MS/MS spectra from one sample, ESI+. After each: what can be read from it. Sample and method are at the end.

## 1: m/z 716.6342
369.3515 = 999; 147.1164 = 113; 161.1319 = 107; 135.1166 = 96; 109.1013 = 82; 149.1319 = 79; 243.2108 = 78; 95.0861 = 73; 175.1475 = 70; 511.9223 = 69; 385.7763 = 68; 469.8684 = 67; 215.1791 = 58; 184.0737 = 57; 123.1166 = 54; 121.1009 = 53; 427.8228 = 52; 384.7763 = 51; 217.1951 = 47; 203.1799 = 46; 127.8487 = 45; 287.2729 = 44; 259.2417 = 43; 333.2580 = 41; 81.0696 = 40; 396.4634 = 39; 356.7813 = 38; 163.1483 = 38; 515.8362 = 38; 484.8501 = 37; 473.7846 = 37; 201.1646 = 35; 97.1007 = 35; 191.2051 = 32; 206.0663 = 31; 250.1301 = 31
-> cholesteryl ester; CE 22:5; C49H78O2; [M+NH4]+. RT 41.4 min.
Peak formulas, by exact mass: 95.0861 = C7H11+; 109.1013 = C8H13+; 121.1009 = C9H13+; 123.1166 = C9H15+; 135.1166 = C10H15+; 147.1164 = C11H15+; 149.1319 = C11H17+; 161.1319 = C12H17+; 175.1475 = C13H19+; 215.1791 = C16H23+; 217.1951 = C16H25+; 243.2108 = C18H27+; 259.2417 = C19H31+; 287.2729 = C21H35+; 369.3515 = C27H45+

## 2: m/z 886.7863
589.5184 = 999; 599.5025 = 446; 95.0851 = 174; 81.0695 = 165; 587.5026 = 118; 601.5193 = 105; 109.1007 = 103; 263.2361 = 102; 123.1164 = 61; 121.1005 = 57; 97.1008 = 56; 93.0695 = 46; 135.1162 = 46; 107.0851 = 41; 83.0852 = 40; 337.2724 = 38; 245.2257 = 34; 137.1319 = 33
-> Lipid: TG 53:4 (C56H100O6, [M+NH4]+). Sum composition; the individual chains are not resolved. RT 41.6 min.
Peak formulas, by exact mass: 81.0695 = C6H9+; 83.0852 = C6H11+; 93.0695 = C7H9+; 95.0851 = C7H11+; 97.1008 = C7H13+; 107.0851 = C8H11+; 109.1007 = C8H13+; 121.1005 = C9H13+; 123.1164 = C9H15+; 135.1162 = C10H15+; 263.2361 = C18H31O+; 587.5026 = C38H67O4+; 589.5184 = C38H69O4+; 599.5025 = C39H67O4+; 601.5193 = C39H69O4+

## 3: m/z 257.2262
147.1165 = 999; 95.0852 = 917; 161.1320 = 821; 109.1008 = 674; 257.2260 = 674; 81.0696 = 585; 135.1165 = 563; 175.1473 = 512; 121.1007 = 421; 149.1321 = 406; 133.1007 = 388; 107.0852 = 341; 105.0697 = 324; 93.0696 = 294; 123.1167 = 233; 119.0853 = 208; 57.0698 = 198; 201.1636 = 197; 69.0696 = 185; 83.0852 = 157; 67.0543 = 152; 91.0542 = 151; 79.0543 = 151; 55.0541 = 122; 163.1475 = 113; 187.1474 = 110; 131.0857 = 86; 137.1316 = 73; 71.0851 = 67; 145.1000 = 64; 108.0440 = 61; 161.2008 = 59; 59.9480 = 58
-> Composition C19H29+; not identified further. Likely class: Steroids and steroid derivatives. Estimated probability 1.00. RT 41.3 min.
Peak formulas, by exact mass: 55.0541 = C4H7+; 57.0698 = C4H9+; 67.0543 = C5H7+ (loss of C14H22); 69.0696 = C5H9+ (loss of C14H20); 71.0851 = C5H11+ (loss of C14H18); 79.0543 = C6H7+ (loss of C13H22); 81.0696 = C6H9+ (loss of C13H20); 83.0852 = C6H11+ (loss of C13H18); 91.0542 = C7H7+ (loss of C12H22); 93.0696 = C7H9+ (loss of C12H20); 95.0852 = C7H11+ (loss of C12H18); 105.0697 = C8H9+ (loss of C11H20); 107.0852 = C8H11+ (loss of C11H18); 109.1008 = C8H13+ (loss of C11H16); 119.0853 = C9H11+ (loss of C10H18); 121.1007 = C9H13+ (loss of C10H16); 123.1167 = C9H15+ (loss of C10H14); 131.0857 = C10H11+ (loss of C9H18); 133.1007 = C10H13+ (loss of C9H16); 135.1165 = C10H15+ (loss of C9H14); 137.1316 = C10H17+ (loss of C9H12); 145.1000 = C11H13+ (loss of C8H16); 147.1165 = C11H15+ (loss of C8H14); 149.1321 = C11H17+ (loss of C8H12); 161.1320 = C12H17+ (loss of C7H12); 163.1475 = C12H19+ (loss of C7H10); 175.1473 = C13H19+ (loss of C6H10); 187.1474 = C14H19+ (loss of C5H10); 201.1636 = C15H21+ (loss of C4H8); 257.2260 = C19H29+ precursor

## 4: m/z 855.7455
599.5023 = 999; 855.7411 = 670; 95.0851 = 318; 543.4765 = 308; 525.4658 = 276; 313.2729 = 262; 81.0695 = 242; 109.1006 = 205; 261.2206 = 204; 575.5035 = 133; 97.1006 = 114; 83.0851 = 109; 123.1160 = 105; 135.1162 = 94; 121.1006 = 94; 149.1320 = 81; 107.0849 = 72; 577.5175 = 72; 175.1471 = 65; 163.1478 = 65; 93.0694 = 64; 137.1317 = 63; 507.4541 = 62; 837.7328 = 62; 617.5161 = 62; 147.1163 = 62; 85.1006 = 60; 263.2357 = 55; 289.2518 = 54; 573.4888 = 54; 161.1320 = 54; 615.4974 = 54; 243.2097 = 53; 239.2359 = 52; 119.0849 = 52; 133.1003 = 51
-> Likely formula C55H98O6 ([M+H]+, ion C55H99O6+). Likely class: Glycerolipids. Estimated probability 0.93. RT 40.8 min.
Peak formulas, by exact mass: 81.0695 = C6H9+; 83.0851 = C6H11+; 85.1006 = C6H13+; 93.0694 = C7H9+; 95.0851 = C7H11+; 97.1006 = C7H13+; 107.0849 = C8H11+; 109.1006 = C8H13+; 119.0849 = C9H11+; 121.1006 = C9H13+; 123.1160 = C9H15+; 133.1003 = C10H13+; 135.1162 = C10H15+; 137.1317 = C10H17+; 147.1163 = C11H15+; 149.1320 = C11H17+; 161.1320 = C12H17+; 163.1478 = C12H19+; 175.1471 = C13H19+; 239.2359 = C16H31O+; 243.2097 = C18H27+; 261.2206 = C18H29O+; 263.2357 = C18H31O+; 289.2518 = C20H33O+; 313.2729 = C19H37O3+; 507.4541 = C36H59O+; 525.4658 = C36H61O2+; 543.4765 = C36H63O3+; 575.5035 = C37H67O4+; 577.5175 = C37H69O4+; 599.5023 = C39H67O4+; 615.4974 = C39H67O5+; 837.7328 = C55H97O5+ (loss of H2O); 855.7411 = C55H99O6+ precursor

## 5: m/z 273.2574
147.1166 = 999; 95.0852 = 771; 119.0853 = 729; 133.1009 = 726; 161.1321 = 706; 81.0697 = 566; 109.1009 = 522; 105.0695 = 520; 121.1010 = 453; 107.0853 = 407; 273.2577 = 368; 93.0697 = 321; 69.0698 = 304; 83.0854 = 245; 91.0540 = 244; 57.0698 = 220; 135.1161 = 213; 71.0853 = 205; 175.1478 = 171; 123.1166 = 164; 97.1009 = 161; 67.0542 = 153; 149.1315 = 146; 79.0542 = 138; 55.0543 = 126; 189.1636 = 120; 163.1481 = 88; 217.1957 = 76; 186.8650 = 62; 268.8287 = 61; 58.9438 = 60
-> Composition C20H33+; not identified further. Estimated probability 1.00. RT 41.4 min.
Peak formulas, by exact mass: 55.0543 = C4H7+; 57.0698 = C4H9+; 67.0542 = C5H7+; 69.0698 = C5H9+; 71.0853 = C5H11+; 79.0542 = C6H7+ (loss of C14H26); 81.0697 = C6H9+ (loss of C14H24); 83.0854 = C6H11+ (loss of C14H22); 91.0540 = C7H7+ (loss of C13H26); 93.0697 = C7H9+ (loss of C13H24); 95.0852 = C7H11+ (loss of C13H22); 97.1009 = C7H13+ (loss of C13H20); 105.0695 = C8H9+ (loss of C12H24); 107.0853 = C8H11+ (loss of C12H22); 109.1009 = C8H13+ (loss of C12H20); 119.0853 = C9H11+ (loss of C11H22); 121.1010 = C9H13+ (loss of C11H20); 123.1166 = C9H15+ (loss of C11H18); 133.1009 = C10H13+ (loss of C10H20); 135.1161 = C10H15+ (loss of C10H18); 147.1166 = C11H15+ (loss of C9H18); 149.1315 = C11H17+ (loss of C9H16); 161.1321 = C12H17+ (loss of C8H16); 163.1481 = C12H19+ (loss of C8H14); 175.1478 = C13H19+ (loss of C7H14); 189.1636 = C14H21+ (loss of C6H12); 273.2577 = C20H33+ precursor

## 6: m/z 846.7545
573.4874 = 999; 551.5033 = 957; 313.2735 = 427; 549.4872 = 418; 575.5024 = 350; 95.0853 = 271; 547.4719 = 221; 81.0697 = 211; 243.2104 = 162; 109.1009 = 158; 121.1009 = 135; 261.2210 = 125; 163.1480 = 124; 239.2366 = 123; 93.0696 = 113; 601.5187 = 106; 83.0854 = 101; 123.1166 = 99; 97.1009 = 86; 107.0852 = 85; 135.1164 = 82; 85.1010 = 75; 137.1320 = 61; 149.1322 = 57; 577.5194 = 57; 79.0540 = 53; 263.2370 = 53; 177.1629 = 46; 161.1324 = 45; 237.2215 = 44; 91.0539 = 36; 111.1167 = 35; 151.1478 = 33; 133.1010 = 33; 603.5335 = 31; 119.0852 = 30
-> Level 3: TG 50:3 | C53H96O6 | [M+NH4]+. Only the total of carbons and double bonds is known. RT 41.2 min.
Peak formulas, by exact mass: 79.0540 = C6H7+; 81.0697 = C6H9+; 83.0854 = C6H11+; 85.1010 = C6H13+; 93.0696 = C7H9+; 95.0853 = C7H11+; 97.1009 = C7H13+; 107.0852 = C8H11+; 109.1009 = C8H13+; 121.1009 = C9H13+; 123.1166 = C9H15+; 135.1164 = C10H15+; 137.1320 = C10H17+; 149.1322 = C11H17+; 161.1324 = C12H17+; 163.1480 = C12H19+; 177.1629 = C13H21+; 237.2215 = C16H29O+; 239.2366 = C16H31O+; 243.2104 = C18H27+; 261.2210 = C18H29O+; 263.2370 = C18H31O+; 313.2735 = C19H37O3+; 547.4719 = C35H63O4+; 549.4872 = C35H65O4+; 551.5033 = C35H67O4+; 573.4874 = C37H65O4+; 575.5024 = C37H67O4+; 577.5194 = C37H69O4+; 601.5187 = C39H69O4+

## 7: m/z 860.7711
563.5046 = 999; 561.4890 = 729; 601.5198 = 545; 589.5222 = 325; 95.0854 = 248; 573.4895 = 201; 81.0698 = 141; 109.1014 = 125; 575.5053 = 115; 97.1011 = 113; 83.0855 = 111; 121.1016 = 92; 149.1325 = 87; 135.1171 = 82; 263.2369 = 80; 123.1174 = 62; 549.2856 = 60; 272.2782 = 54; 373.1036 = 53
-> triacylglycerol; TG 51:3; C54H98O6; [M+NH4]+. Sum composition; the individual chains are not resolved. RT 41.0 min.
Peak formulas, by exact mass: 81.0698 = C6H9+; 83.0855 = C6H11+; 95.0854 = C7H11+; 97.1011 = C7H13+; 109.1014 = C8H13+; 121.1016 = C9H13+; 123.1174 = C9H15+; 135.1171 = C10H15+; 149.1325 = C11H17+; 263.2369 = C18H31O+

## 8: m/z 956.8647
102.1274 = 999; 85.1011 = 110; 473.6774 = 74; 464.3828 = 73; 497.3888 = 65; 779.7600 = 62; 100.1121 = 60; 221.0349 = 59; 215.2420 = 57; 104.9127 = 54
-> Composition C61H114NO6+; not identified further. Likely class: Glycerolipids. Estimated probability 0.90. RT 40.6 min.
Peak formulas, by exact mass: 85.1011 = C6H13+; 779.7600 = C54H99O2+ (loss of C7H15NO4)

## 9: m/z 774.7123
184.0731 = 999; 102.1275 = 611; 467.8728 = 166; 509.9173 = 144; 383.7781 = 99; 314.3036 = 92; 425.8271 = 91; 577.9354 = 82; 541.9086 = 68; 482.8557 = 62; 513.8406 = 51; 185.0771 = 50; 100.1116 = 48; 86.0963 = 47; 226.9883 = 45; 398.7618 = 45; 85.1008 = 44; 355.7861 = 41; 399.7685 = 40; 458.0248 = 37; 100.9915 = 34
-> No annotation. RT 41.5 min.

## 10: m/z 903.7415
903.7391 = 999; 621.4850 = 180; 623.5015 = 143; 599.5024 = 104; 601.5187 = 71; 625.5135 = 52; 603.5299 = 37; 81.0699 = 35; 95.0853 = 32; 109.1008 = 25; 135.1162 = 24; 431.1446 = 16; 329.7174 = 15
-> Likely formula C57H100O6 ([M+Na]+, ion C57H100NaO6+). Likely class: Glycerolipids. Estimated probability 0.95. RT 41.0 min.
Peak formulas, by exact mass: 81.0699 = C6H9+; 95.0853 = C7H11+; 109.1008 = C8H13+; 135.1162 = C10H15+; 599.5024 = C39H67O4+; 601.5187 = C39H69O4+; 603.5299 = C37H72NaO4+; 625.5135 = C39H70NaO4+; 903.7391 = C57H100NaO6+ precursor

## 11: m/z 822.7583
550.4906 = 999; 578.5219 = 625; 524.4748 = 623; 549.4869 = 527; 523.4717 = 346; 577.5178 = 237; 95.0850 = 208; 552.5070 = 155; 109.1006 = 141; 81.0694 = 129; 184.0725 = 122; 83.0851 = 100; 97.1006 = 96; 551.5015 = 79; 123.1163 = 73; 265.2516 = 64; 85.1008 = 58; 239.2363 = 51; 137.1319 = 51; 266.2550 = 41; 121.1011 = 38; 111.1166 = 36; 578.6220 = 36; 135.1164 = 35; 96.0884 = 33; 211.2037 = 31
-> Lipid: TG 48:1 (C51H96O6, [M+NH4]+). Only the total of carbons and double bonds is known. RT 41.9 min.
Peak formulas, by exact mass: 81.0694 = C6H9+; 83.0851 = C6H11+; 85.1008 = C6H13+; 95.0850 = C7H11+; 97.1006 = C7H13+; 109.1006 = C8H13+; 123.1163 = C9H15+; 137.1319 = C10H17+; 239.2363 = C16H31O+; 265.2516 = C18H33O+; 523.4717 = C33H63O4+; 549.4869 = C35H65O4+; 551.5015 = C35H67O4+; 577.5178 = C37H69O4+

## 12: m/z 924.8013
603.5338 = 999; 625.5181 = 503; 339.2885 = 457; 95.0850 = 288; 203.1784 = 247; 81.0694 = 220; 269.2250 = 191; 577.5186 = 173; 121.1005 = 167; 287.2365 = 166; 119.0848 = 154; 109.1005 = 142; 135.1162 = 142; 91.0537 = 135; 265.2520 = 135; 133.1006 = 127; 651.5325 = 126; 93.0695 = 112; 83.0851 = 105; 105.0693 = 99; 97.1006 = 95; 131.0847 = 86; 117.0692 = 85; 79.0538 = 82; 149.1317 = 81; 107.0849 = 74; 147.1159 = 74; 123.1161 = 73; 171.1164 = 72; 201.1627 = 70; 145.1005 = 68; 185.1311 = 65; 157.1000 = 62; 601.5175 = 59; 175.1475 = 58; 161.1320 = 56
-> triacylglycerol; TG 56:6; C59H102O6; [M+NH4]+. Sum composition; the individual chains are not resolved. RT 41.8 min.
Peak formulas, by exact mass: 79.0538 = C6H7+; 81.0694 = C6H9+; 83.0851 = C6H11+; 91.0537 = C7H7+; 93.0695 = C7H9+; 95.0850 = C7H11+; 97.1006 = C7H13+; 105.0693 = C8H9+; 107.0849 = C8H11+; 109.1005 = C8H13+; 117.0692 = C9H9+; 119.0848 = C9H11+; 121.1005 = C9H13+; 123.1161 = C9H15+; 131.0847 = C10H11+; 133.1006 = C10H13+; 135.1162 = C10H15+; 145.1005 = C11H13+; 147.1159 = C11H15+; 149.1317 = C11H17+; 157.1000 = C12H13+; 161.1320 = C12H17+; 171.1164 = C13H15+; 175.1475 = C13H19+; 185.1311 = C14H17+; 201.1627 = C15H21+; 203.1784 = C15H23+; 265.2520 = C18H33O+; 269.2250 = C20H29+; 287.2365 = C20H31O+; 339.2885 = C21H39O3+; 577.5186 = C37H69O4+; 601.5175 = C39H69O4+; 603.5338 = C39H71O4+; 625.5181 = C41H69O4+; 651.5325 = C43H71O4+

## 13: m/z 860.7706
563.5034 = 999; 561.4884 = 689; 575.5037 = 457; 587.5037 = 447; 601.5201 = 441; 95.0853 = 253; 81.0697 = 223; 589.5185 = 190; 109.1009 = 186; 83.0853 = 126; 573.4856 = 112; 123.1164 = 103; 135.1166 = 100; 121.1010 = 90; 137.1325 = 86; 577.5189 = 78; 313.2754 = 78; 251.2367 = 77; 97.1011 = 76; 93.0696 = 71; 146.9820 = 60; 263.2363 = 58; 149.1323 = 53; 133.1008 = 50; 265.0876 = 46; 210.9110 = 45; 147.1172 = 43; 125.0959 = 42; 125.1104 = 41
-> Level 3: TG 51:3 | C54H98O6 | [M+NH4]+. RT 41.5 min.
Peak formulas, by exact mass: 81.0697 = C6H9+; 83.0853 = C6H11+; 93.0696 = C7H9+; 95.0853 = C7H11+; 97.1011 = C7H13+; 109.1009 = C8H13+; 121.1010 = C9H13+; 123.1164 = C9H15+; 125.0959 = C8H13O+; 133.1008 = C10H13+; 135.1166 = C10H15+; 137.1325 = C10H17+; 147.1172 = C11H15+; 149.1323 = C11H17+; 251.2367 = C17H31O+; 263.2363 = C18H31O+; 563.5034 = C36H67O4+; 573.4856 = C37H65O4+; 575.5037 = C37H67O4+; 577.5189 = C37H69O4+; 587.5037 = C38H67O4+; 589.5185 = C38H69O4+

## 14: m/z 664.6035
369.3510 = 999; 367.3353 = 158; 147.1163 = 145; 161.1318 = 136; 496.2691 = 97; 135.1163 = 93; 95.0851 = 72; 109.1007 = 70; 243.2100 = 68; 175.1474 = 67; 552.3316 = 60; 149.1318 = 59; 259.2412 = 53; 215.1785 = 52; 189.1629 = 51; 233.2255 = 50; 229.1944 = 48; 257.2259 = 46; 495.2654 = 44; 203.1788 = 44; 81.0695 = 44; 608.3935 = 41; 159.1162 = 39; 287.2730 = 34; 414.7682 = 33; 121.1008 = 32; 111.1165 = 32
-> Level 3: CE 18:3 | C45H74O2 | [M+NH4]+. RT 41.0 min.
Peak formulas, by exact mass: 81.0695 = C6H9+; 95.0851 = C7H11+; 109.1007 = C8H13+; 135.1163 = C10H15+; 147.1163 = C11H15+; 149.1318 = C11H17+; 161.1318 = C12H17+; 175.1474 = C13H19+; 189.1629 = C14H21+; 203.1788 = C15H23+; 215.1785 = C16H23+; 229.1944 = C17H25+; 233.2255 = C17H29+; 243.2100 = C18H27+; 257.2259 = C19H29+; 259.2412 = C19H31+; 367.3353 = C27H43+; 369.3510 = C27H45+

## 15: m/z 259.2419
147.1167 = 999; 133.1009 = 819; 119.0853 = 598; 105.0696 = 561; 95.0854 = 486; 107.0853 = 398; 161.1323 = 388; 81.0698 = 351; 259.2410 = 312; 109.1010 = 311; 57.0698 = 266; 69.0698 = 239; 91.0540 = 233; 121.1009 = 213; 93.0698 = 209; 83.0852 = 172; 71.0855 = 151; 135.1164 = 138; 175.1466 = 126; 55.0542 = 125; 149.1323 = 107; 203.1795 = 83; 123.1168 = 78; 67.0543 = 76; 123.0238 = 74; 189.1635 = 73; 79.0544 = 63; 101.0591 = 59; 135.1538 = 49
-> Composition C19H31+; not identified further. Estimated probability 0.95. RT 41.4 min.
Peak formulas, by exact mass: 55.0542 = C4H7+; 57.0698 = C4H9+; 67.0543 = C5H7+ (loss of C14H24); 69.0698 = C5H9+ (loss of C14H22); 71.0855 = C5H11+ (loss of C14H20); 79.0544 = C6H7+ (loss of C13H24); 81.0698 = C6H9+ (loss of C13H22); 83.0852 = C6H11+ (loss of C13H20); 91.0540 = C7H7+ (loss of C12H24); 93.0698 = C7H9+ (loss of C12H22); 95.0854 = C7H11+ (loss of C12H20); 105.0696 = C8H9+ (loss of C11H22); 107.0853 = C8H11+ (loss of C11H20); 109.1010 = C8H13+ (loss of C11H18); 119.0853 = C9H11+ (loss of C10H20); 121.1009 = C9H13+ (loss of C10H18); 123.1168 = C9H15+ (loss of C10H16); 133.1009 = C10H13+ (loss of C9H18); 135.1164 = C10H15+ (loss of C9H16); 147.1167 = C11H15+ (loss of C8H16); 149.1323 = C11H17+ (loss of C8H14); 161.1323 = C12H17+ (loss of C7H14); 189.1635 = C14H21+ (loss of C5H10); 203.1795 = C15H23+ (loss of C4H8); 259.2410 = C19H31+ precursor

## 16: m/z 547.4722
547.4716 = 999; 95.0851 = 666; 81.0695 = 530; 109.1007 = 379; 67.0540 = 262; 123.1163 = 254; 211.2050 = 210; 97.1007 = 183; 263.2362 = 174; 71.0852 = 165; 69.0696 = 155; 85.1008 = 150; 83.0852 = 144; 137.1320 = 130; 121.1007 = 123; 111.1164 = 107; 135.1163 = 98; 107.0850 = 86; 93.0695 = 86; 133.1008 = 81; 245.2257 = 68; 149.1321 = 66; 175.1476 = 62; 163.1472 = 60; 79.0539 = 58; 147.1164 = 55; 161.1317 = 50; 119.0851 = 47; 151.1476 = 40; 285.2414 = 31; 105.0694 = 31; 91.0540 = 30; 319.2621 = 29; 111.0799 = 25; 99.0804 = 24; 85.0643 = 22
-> Composition C35H63O4+; not identified further. Likely class: Glycerolipids. Estimated probability 0.99. RT 40.6 min.
Peak formulas, by exact mass: 67.0540 = C5H7+; 69.0696 = C5H9+; 71.0852 = C5H11+; 79.0539 = C6H7+; 81.0695 = C6H9+; 83.0852 = C6H11+; 85.1008 = C6H13+; 91.0540 = C7H7+; 93.0695 = C7H9+; 95.0851 = C7H11+; 97.1007 = C7H13+; 105.0694 = C8H9+; 107.0850 = C8H11+; 109.1007 = C8H13+; 111.1164 = C8H15+; 119.0851 = C9H11+; 121.1007 = C9H13+; 123.1163 = C9H15+; 133.1008 = C10H13+; 135.1163 = C10H15+; 137.1320 = C10H17+; 147.1164 = C11H15+; 149.1321 = C11H17+; 151.1476 = C11H19+; 161.1317 = C12H17+; 163.1472 = C12H19+; 175.1476 = C13H19+; 211.2050 = C14H27O+; 245.2257 = C18H29+; 263.2362 = C18H31O+; 285.2414 = C17H33O3+; 319.2621 = C21H35O2+; 547.4716 = C35H63O4+ precursor

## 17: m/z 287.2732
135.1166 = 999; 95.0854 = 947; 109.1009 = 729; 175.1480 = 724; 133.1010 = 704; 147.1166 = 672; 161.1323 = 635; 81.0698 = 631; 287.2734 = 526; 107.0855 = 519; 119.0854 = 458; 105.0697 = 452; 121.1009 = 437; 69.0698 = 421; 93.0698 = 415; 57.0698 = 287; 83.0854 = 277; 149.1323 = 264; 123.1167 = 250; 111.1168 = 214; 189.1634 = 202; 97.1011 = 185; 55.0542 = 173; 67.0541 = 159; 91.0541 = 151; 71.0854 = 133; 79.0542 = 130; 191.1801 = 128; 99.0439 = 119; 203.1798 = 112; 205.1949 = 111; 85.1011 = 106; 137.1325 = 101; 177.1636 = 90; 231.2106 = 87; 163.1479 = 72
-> Composition C21H35+; not identified further. Estimated probability 0.99. RT 41.4 min.
Peak formulas, by exact mass: 55.0542 = C4H7+; 57.0698 = C4H9+; 67.0541 = C5H7+; 69.0698 = C5H9+; 71.0854 = C5H11+; 79.0542 = C6H7+; 81.0698 = C6H9+; 83.0854 = C6H11+; 85.1011 = C6H13+; 91.0541 = C7H7+ (loss of C14H28); 93.0698 = C7H9+ (loss of C14H26); 95.0854 = C7H11+ (loss of C14H24); 97.1011 = C7H13+ (loss of C14H22); 105.0697 = C8H9+ (loss of C13H26); 107.0855 = C8H11+ (loss of C13H24); 109.1009 = C8H13+ (loss of C13H22); 111.1168 = C8H15+ (loss of C13H20); 119.0854 = C9H11+ (loss of C12H24); 121.1009 = C9H13+ (loss of C12H22); 123.1167 = C9H15+ (loss of C12H20); 133.1010 = C10H13+ (loss of C11H22); 135.1166 = C10H15+ (loss of C11H20); 137.1325 = C10H17+ (loss of C11H18); 147.1166 = C11H15+ (loss of C10H20); 149.1323 = C11H17+ (loss of C10H18); 161.1323 = C12H17+ (loss of C9H18); 163.1479 = C12H19+ (loss of C9H16); 175.1480 = C13H19+ (loss of C8H16); 177.1636 = C13H21+ (loss of C8H14); 189.1634 = C14H21+ (loss of C7H14); 203.1798 = C15H23+ (loss of C6H12); 205.1949 = C15H25+ (loss of C6H10); 231.2106 = C17H27+ (loss of C4H8); 287.2734 = C21H35+ precursor

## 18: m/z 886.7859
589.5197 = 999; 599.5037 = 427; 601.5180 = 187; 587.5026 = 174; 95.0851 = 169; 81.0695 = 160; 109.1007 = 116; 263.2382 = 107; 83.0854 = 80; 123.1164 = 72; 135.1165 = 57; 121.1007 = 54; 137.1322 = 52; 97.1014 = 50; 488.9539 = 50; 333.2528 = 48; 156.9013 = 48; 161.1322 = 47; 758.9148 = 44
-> Lipid: TG 53:4 (C56H100O6, [M+NH4]+). RT 41.2 min.
Peak formulas, by exact mass: 81.0695 = C6H9+; 83.0854 = C6H11+; 95.0851 = C7H11+; 97.1014 = C7H13+; 109.1007 = C8H13+; 121.1007 = C9H13+; 123.1164 = C9H15+; 135.1165 = C10H15+; 137.1322 = C10H17+; 161.1322 = C12H17+; 587.5026 = C38H67O4+; 599.5037 = C39H67O4+; 601.5180 = C39H69O4+

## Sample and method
Sample origin: Homo sapiens
MS platform: Orbitrap Eclipse
This injection: material: plasma (NIST SRM 1950 reference material)
Study: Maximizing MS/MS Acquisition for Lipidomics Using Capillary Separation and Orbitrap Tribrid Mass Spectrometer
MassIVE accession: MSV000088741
